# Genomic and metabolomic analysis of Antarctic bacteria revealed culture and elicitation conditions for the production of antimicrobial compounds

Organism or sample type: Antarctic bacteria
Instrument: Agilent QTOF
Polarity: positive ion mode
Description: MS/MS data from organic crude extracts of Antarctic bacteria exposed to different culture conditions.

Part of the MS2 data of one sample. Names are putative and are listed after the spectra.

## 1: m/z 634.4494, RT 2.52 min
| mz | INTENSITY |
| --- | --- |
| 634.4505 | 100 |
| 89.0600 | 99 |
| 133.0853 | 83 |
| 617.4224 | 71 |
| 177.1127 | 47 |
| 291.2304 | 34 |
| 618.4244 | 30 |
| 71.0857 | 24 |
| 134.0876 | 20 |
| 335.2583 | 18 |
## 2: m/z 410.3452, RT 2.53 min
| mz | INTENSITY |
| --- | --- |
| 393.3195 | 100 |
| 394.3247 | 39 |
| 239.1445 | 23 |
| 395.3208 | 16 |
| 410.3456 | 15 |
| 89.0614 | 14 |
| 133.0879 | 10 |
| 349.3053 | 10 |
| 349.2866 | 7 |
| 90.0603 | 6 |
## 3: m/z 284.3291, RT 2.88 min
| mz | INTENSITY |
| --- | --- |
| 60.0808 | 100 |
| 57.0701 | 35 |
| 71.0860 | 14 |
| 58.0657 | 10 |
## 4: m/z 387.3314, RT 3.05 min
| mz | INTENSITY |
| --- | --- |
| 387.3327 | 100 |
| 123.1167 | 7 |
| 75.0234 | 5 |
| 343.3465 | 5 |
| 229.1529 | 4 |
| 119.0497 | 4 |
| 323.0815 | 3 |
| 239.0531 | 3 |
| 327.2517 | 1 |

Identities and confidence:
1 (634.4494): Composition C33H64NO10+; not identified further. Class: Phenol ethers.
Peaks:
  634.4505 C33H64NO10+ precursor
  617.4224 C33H61O10+ (loss of NH3)
  335.2583 C21H35O3+
  291.2304 C19H31O2+
  177.1127 C8H17O4+
  133.0853 C6H13O3+
  89.0600 C4H9O2+
  71.0857 C5H11+
2 (410.3452): Composition C21H48NO6+; not identified further. This ion alone may not settle the call.
Peaks:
  410.3456 C21H48NO6+ precursor
  393.3195 C21H45O6+ (loss of NH3)
3 (284.3291): Likely formula C19H42N ([M]+, ion C19H42N+).
Candidates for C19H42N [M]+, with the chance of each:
  cetrimonium, CCCCCCCCCCCCCCCC[N+](C)(C)C 18%
  other 82%
Peaks:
  71.0860 C5H11+
  60.0808 C3H10N+
  58.0657 C3H8N+
  57.0701 C4H9+
4 (387.3314): Composition C23H44N2NaO+; not identified further. This ion alone may not settle the call.
Peaks:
  387.3327 C23H44N2NaO+ precursor
  123.1167 C9H15+
  119.0497 C8H7O+
